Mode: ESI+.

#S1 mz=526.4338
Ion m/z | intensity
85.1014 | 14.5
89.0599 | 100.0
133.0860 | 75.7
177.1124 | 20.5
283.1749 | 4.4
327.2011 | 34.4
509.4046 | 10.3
Ion C27H60NO8+, likely [M+NH4]+ of C27H56O8; structure open. Likely class: Organooxygen compounds. Confidence 0.98. Eluted at 5.6 min.
Peak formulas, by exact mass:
509.4046 C27H57O8+ loss of NH3
327.2011 C14H31O8+
283.1749 C12H27O7+
85.1014 C6H13+
Chance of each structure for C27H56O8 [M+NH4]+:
CCCCCCCCCCCCCOCCOCCOCCOCCOCCOCCOCCO 0.19
CCCCCCCCCCCC(C)OCCOCCOCCOCCOCCOCCOCCO (in silico) 0.10
other 0.71

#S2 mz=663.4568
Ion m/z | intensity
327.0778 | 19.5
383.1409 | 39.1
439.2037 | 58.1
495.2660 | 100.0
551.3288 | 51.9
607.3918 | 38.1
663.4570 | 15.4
C42H63O4P, seen as [M+H]+. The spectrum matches Tris(2,4-di-tert-butylphenyl)phosphate, c1c(C(C)(C)C)ccc(OP(=O)(Oc2ccc(C(C)(C)C)cc2C(C)(C)C)Oc2ccc(C(C)(C)C)cc2C(C)(C)C)c1C(C)(C)C (MSI level 2). Regioisomers cannot be ruled out by MS2. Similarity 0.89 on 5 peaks. Eluted at 5.6 min.
Peak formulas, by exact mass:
663.4570 precursor
607.3918 C38H56O4P+ loss of C4H8
551.3288 C34H48O4P+
495.2660 C30H40O4P+
439.2037 C26H32O4P+
383.1409 C22H24O4P+

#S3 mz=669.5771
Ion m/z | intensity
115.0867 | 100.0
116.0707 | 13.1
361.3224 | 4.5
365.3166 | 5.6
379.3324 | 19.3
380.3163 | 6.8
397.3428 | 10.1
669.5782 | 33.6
Ion C39H77N2O6+, likely [M+H]+ of C39H76N2O6; structure open. Confidence 0.99. Eluted at 5.6 min.
Peak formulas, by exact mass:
669.5782 precursor
397.3428 C23H45N2O3+
380.3163 C23H42NO3+
379.3324 C23H43N2O2+
365.3166 C22H41N2O2+
361.3224 C23H41N2O+
116.0707 C5H10NO2+
115.0867 C5H11N2O+
Chance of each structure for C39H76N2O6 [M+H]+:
CCCCCCCCCCCCCCCC(CC(=O)NC(CCCN)C(=O)O)OC(=O)CC(O)CCCCCCCCCCCCC (in silico) 0.06
CC(C)CCCCCCCCCCCC(O)CC(=O)OC(CCCCCCCCCCCC(C)C)CC(=O)NC(CCCN)C(=O)O (in silico) 0.04
other 0.90

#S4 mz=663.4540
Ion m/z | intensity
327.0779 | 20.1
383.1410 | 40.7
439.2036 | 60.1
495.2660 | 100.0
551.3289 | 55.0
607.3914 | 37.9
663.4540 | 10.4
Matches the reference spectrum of Tris(2,4-di-tert-butylphenyl)phosphate. Formula C42H63O4P, ion [M+H]+, structure CC(C)(C)c1ccc(OP(=O)(Oc2ccc(C(C)(C)C)cc2C(C)(C)C)Oc2ccc(C(C)(C)C)cc2C(C)(C)C)c(C(C)(C)C)c1. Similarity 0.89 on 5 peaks. Eluted at 5.6 min.
Peak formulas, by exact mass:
663.4540 precursor
607.3914 C38H56O4P+ loss of C4H8
551.3289 C34H48O4P+
495.2660 C30H40O4P+
439.2036 C26H32O4P+
383.1410 C22H24O4P+

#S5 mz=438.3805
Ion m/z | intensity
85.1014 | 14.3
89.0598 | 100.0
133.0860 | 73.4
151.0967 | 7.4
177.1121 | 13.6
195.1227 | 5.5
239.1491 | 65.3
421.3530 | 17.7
Ion C23H52NO6+, likely [M+NH4]+ of C23H48O6; structure open. Confidence 0.98. Eluted at 5.6 min.
Peak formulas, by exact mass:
421.3530 C23H49O6+ loss of NH3
239.1491 C10H23O6+
195.1227 C8H19O5+
151.0967 C6H15O4+
85.1014 C6H13+
Chance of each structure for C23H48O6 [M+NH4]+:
2-[2-[2-[2-(2-tridecoxyethoxy)ethoxy]ethoxy]ethoxy]ethanol, CCCCCCCCCCCCCOCCOCCOCCOCCOCCO 0.30
other 0.70

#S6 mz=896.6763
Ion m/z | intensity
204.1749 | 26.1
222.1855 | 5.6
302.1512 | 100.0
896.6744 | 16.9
Not annotated. Eluted at 5.6 min.

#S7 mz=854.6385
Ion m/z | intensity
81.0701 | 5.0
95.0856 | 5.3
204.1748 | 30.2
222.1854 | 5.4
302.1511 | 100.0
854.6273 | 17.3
No confident match or formula. Eluted at 5.6 min.

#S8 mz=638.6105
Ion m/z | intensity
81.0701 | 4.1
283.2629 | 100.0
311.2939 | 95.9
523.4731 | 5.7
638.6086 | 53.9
Composition C40H80NO4+; not identified further. Confidence 0.95. Eluted at 5.6 min.
Peak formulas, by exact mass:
638.6086 precursor
523.4731 C33H63O4+
311.2939 C20H39O2+
283.2629 C18H35O2+
81.0701 C6H9+

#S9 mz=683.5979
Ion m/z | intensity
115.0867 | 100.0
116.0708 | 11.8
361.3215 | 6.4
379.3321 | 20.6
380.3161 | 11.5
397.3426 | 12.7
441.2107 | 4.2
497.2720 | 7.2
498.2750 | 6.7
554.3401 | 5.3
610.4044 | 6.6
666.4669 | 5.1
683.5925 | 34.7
Ion C40H79N2O6+, likely [M+H]+ of C40H78N2O6; structure open. Confidence 0.93. Eluted at 5.6 min.
Peak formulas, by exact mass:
683.5925 precursor
397.3426 C23H45N2O3+
380.3161 C23H42NO3+
379.3321 C23H43N2O2+
361.3215 C23H41N2O+
116.0708 C5H10NO2+
115.0867 C5H11N2O+

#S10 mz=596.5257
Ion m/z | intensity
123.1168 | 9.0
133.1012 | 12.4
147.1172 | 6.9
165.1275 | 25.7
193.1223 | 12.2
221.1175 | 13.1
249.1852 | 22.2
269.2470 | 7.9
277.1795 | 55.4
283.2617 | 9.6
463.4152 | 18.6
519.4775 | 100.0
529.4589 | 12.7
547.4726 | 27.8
Ion C36H70NO5+, likely [M+NH4]+ of C36H66O5; structure open. Confidence 0.97. Eluted at 5.7 min.
Peak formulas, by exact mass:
547.4726 C35H63O4+ loss of CH7NO
529.4589 C35H61O3+ loss of CH9NO2
519.4775 C34H63O3+ loss of C2H7NO2
463.4152 C30H55O3+
283.2617 C18H35O2+
277.1795 C17H25O3+
269.2470 C17H33O2+
249.1852 C16H25O2+
221.1175 C13H17O3+
193.1223 C12H17O2+
165.1275 C11H17O+
147.1172 C11H15+
133.1012 C10H13+
123.1168 C9H15+

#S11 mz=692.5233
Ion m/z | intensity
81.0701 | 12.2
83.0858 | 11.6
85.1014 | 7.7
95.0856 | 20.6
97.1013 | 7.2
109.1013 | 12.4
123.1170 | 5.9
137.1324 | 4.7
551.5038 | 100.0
Level 3: PE 32:0 | C37H74NO8P | [M+H]+. Eluted at 5.7 min.
Peak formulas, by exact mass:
551.5038 C35H67O4+
137.1324 C10H17+
123.1170 C9H15+
109.1013 C8H13+
97.1013 C7H13+
95.0856 C7H11+
85.1014 C6H13+
83.0858 C6H11+
81.0701 C6H9+

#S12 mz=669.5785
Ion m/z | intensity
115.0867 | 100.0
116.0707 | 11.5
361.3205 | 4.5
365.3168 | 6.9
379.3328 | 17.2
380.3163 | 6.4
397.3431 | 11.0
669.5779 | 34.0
Ion C39H77N2O6+, likely [M+H]+ of C39H76N2O6; structure open. Likely class: Carboxylic acids and derivatives. Confidence 0.99. Eluted at 5.7 min.
Peak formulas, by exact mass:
669.5779 precursor
397.3431 C23H45N2O3+
380.3163 C23H42NO3+
379.3328 C23H43N2O2+
365.3168 C22H41N2O2+
361.3205 C23H41N2O+
116.0707 C5H10NO2+
115.0867 C5H11N2O+
Chance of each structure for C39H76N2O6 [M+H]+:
CCCCCCCCCCCCCCCC(CC(=O)NC(CCCN)C(=O)O)OC(=O)CC(O)CCCCCCCCCCCCC (in silico) 0.06
CC(C)CCCCCCCCCCCC(O)CC(=O)OC(CCCCCCCCCCCC(C)C)CC(=O)NC(CCCN)C(=O)O (in silico) 0.04
other 0.90

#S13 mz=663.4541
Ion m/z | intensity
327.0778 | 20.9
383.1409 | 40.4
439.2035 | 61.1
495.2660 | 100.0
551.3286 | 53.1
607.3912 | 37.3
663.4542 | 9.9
[M+H]+ of Tris(2,4-di-tert-butylphenyl)phosphate (C42H63O4P); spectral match. CC(C)(C)c1ccc(OP(=O)(Oc2ccc(C(C)(C)C)cc2C(C)(C)C)Oc2ccc(C(C)(C)C)cc2C(C)(C)C)c(C(C)(C)C)c1. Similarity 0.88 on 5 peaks. Eluted at 5.7 min.
Peak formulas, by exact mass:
663.4542 precursor
607.3912 C38H56O4P+ loss of C4H8
551.3286 C34H48O4P+
495.2660 C30H40O4P+
439.2035 C26H32O4P+
383.1409 C22H24O4P+

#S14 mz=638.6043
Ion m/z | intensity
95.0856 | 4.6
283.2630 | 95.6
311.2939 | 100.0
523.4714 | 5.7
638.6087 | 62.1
Composition C40H80NO4+; not identified further. Confidence 0.95. Eluted at 5.7 min.
Peak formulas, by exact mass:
638.6087 precursor
523.4714 C33H63O4+
311.2939 C20H39O2+
283.2630 C18H35O2+
95.0856 C7H11+

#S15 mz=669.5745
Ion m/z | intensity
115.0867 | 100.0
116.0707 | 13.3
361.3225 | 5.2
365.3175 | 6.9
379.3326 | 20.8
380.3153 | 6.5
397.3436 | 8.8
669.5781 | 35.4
Ion C39H77N2O6+, likely [M+H]+ of C39H76N2O6; structure open. Likely class: Carboxylic acids and derivatives. Confidence 0.99. Eluted at 5.7 min.
Peak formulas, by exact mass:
669.5781 precursor
397.3436 C23H45N2O3+
380.3153 C23H42NO3+
379.3326 C23H43N2O2+
365.3175 C22H41N2O2+
361.3225 C23H41N2O+
116.0707 C5H10NO2+
115.0867 C5H11N2O+
Chance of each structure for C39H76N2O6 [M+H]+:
CCCCCCCCCCCCCCCC(CC(=O)NC(CCCN)C(=O)O)OC(=O)CC(O)CCCCCCCCCCCCC (in silico) 0.06
CC(C)CCCCCCCCCCCC(O)CC(=O)OC(CCCCCCCCCCCC(C)C)CC(=O)NC(CCCN)C(=O)O (in silico) 0.04
other 0.90

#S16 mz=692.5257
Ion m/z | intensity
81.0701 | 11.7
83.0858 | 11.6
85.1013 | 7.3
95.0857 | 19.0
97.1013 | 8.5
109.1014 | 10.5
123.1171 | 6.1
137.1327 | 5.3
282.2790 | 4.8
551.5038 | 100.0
[M+H]+ of PE 32:0, C37H74NO8P (rule-based lipid annotation). Eluted at 5.7 min.
Peak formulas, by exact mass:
551.5038 C35H67O4+
282.2790 C18H36NO+
137.1327 C10H17+
123.1171 C9H15+
109.1014 C8H13+
97.1013 C7H13+
95.0857 C7H11+
85.1013 C6H13+
83.0858 C6H11+
81.0701 C6H9+

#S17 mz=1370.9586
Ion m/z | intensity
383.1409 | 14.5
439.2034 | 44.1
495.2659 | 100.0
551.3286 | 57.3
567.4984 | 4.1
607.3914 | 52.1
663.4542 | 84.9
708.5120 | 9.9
Unassigned. Eluted at 5.7 min.

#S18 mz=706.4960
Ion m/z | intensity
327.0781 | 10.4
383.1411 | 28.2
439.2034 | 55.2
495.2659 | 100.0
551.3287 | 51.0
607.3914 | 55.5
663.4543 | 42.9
Unknown. Eluted at 5.8 min.

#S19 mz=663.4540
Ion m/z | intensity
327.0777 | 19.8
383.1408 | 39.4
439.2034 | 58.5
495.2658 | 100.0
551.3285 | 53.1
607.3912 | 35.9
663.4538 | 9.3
[M+H]+ of Tris(2,4-di-tert-butylphenyl)phosphate (C42H63O4P); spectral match. CC(C)(C)c1ccc(OP(=O)(Oc2ccc(C(C)(C)C)cc2C(C)(C)C)Oc2ccc(C(C)(C)C)cc2C(C)(C)C)c(C(C)(C)C)c1. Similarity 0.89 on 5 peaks. May be an in-source fragment of S17. Eluted at 5.8 min.
Peak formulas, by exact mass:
663.4538 precursor
607.3912 C38H56O4P+ loss of C4H8
551.3285 C34H48O4P+
495.2658 C30H40O4P+
439.2034 C26H32O4P+
383.1408 C22H24O4P+

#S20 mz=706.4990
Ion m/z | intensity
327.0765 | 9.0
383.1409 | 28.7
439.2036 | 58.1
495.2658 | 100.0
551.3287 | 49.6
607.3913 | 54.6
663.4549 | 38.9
No annotation. Eluted at 5.9 min.

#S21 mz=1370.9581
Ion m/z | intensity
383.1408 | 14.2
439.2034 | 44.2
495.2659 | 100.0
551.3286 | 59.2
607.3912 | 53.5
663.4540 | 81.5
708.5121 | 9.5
No annotation. Eluted at 5.9 min.

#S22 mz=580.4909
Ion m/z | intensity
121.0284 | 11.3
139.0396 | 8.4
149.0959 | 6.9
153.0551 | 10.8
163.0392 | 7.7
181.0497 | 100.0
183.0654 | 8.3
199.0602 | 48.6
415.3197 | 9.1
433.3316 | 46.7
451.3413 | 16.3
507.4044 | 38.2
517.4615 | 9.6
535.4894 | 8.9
No annotation. Eluted at 6.0 min.

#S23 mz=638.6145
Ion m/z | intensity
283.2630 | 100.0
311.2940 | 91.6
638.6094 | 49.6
Composition C40H80NO4+; not identified further. Confidence 0.95. Eluted at 6.0 min.
Peak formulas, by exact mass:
638.6094 precursor
311.2940 C20H39O2+
283.2630 C18H35O2+

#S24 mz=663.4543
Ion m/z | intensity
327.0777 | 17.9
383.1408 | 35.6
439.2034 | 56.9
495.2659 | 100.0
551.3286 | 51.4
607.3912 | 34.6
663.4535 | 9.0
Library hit: Tris(2,4-di-tert-butylphenyl)phosphate; C42H63O4P; [M+H]+; CC(C)(C)c1ccc(OP(=O)(Oc2ccc(C(C)(C)C)cc2C(C)(C)C)Oc2ccc(C(C)(C)C)cc2C(C)(C)C)c(C(C)(C)C)c1. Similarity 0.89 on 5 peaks. Co-elutes with S21, which gives this ion as a fragment: possibly formed in the source. Eluted at 6.0 min.
Peak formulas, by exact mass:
663.4535 precursor
607.3912 C38H56O4P+ loss of C4H8
551.3286 C34H48O4P+
495.2659 C30H40O4P+
439.2034 C26H32O4P+
383.1408 C22H24O4P+

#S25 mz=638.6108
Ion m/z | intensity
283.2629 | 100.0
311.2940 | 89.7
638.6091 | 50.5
Composition C40H80NO4+; not identified further. Confidence 0.95. Eluted at 6.0 min.
Peak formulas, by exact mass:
638.6091 precursor
311.2940 C20H39O2+
283.2629 C18H35O2+

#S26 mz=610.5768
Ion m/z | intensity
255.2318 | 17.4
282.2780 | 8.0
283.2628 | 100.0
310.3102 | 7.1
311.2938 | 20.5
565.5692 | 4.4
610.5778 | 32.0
Composition C38H76NO4+; not identified further. Confidence 0.95. Eluted at 6.0 min.
Peak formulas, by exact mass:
610.5778 precursor
311.2938 C20H39O2+
310.3102 C20H40NO+
283.2628 C18H35O2+
282.2780 C18H36NO+
255.2318 C16H31O2+
Chance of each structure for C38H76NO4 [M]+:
bis(2-hexadecanoyloxyethyl)-dimethylazanium, CCCCCCCCCCCCCCCC(=O)OCC[N+](C)(C)CCOC(=O)CCCCCCCCCCCCCCC 0.18
other 0.82

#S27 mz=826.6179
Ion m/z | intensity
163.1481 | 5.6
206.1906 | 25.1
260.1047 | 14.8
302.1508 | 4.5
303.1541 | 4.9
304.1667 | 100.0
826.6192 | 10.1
No confident match or formula. Eluted at 6.0 min.

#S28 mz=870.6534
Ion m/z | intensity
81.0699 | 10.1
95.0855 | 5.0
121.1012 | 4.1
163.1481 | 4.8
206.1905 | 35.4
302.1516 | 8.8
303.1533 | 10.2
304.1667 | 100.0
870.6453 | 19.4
Unknown. Eluted at 6.1 min.

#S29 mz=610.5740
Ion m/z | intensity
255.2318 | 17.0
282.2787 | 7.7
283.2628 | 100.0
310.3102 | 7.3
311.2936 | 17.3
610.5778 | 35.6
Composition C38H76NO4+; not identified further. Confidence 0.95. Eluted at 6.1 min.
Peak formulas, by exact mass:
610.5778 precursor
311.2936 C20H39O2+
310.3102 C20H40NO+
283.2628 C18H35O2+
282.2787 C18H36NO+
255.2318 C16H31O2+
Chance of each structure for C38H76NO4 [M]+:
bis(2-hexadecanoyloxyethyl)-dimethylazanium, CCCCCCCCCCCCCCCC(=O)OCC[N+](C)(C)CCOC(=O)CCCCCCCCCCCCCCC 0.18
other 0.82

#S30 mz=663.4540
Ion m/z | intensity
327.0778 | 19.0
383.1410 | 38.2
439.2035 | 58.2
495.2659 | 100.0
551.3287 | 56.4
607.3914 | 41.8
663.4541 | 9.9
[M+H]+ of Tris(2,4-di-tert-butylphenyl)phosphate (C42H63O4P); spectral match. CC(C)(C)c1ccc(OP(=O)(Oc2ccc(C(C)(C)C)cc2C(C)(C)C)Oc2ccc(C(C)(C)C)cc2C(C)(C)C)c(C(C)(C)C)c1. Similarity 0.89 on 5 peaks. Eluted at 6.1 min.
Peak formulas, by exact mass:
663.4541 precursor
607.3914 C38H56O4P+ loss of C4H8
551.3287 C34H48O4P+
495.2659 C30H40O4P+
439.2035 C26H32O4P+
383.1410 C22H24O4P+

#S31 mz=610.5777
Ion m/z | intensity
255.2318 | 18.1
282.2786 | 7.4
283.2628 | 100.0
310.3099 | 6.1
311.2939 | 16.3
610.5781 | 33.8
Composition C38H76NO4+; not identified further. Confidence 0.95. Eluted at 6.1 min.
Peak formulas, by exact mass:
610.5781 precursor
311.2939 C20H39O2+
310.3099 C20H40NO+
283.2628 C18H35O2+
282.2786 C18H36NO+
255.2318 C16H31O2+
Chance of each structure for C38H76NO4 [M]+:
bis(2-hexadecanoyloxyethyl)-dimethylazanium, CCCCCCCCCCCCCCCC(=O)OCC[N+](C)(C)CCOC(=O)CCCCCCCCCCCCCCC 0.18
other 0.82

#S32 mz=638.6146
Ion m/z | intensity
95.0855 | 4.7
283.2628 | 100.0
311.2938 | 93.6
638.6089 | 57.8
Composition C40H80NO4+; not identified further. Confidence 0.95. Eluted at 6.1 min.
Peak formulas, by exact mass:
638.6089 precursor
311.2938 C20H39O2+
283.2628 C18H35O2+
95.0855 C7H11+

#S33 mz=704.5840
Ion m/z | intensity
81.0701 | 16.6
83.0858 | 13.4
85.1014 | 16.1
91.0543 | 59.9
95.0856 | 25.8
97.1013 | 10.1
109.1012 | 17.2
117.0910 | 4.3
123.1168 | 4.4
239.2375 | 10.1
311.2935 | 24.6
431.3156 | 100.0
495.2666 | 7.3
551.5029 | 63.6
Ion C43H78NO6+, likely [M+NH4]+ of C43H74O6; structure open. Likely class: Glycerolipids. Confidence 0.97. Eluted at 6.1 min.
Peak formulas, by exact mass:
551.5029 C35H67O4+
431.3156 C27H43O4+
311.2935 C20H39O2+
239.2375 C16H31O+
123.1168 C9H15+
117.0910 C6H13O2+
109.1012 C8H13+
97.1013 C7H13+
95.0856 C7H11+
91.0543 C7H7+
85.1014 C6H13+
83.0858 C6H11+
81.0701 C6H9+
Chance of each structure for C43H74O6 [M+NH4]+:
CCCCCCCCCCCCCCCC(=O)OCC(COC(=O)CCCCCCCCCCCCCCC)OC(=O)Cc1ccccc1 0.29
CCCCCCCCCCCCCCCC(=O)OCC(COC(=O)Cc1ccccc1)OC(=O)CCCCCCCCCCCCCCC (in silico) 0.09
other 0.62

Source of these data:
Instrument: Q-Exactive
Study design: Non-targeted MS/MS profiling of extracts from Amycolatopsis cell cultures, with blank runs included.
Run type: blank
Method: Q-Exactive LC-MS/MS
Title: Amycolatopsis Extracts
Keywords: Amycolatopsis, LC-MS/MS, extracts
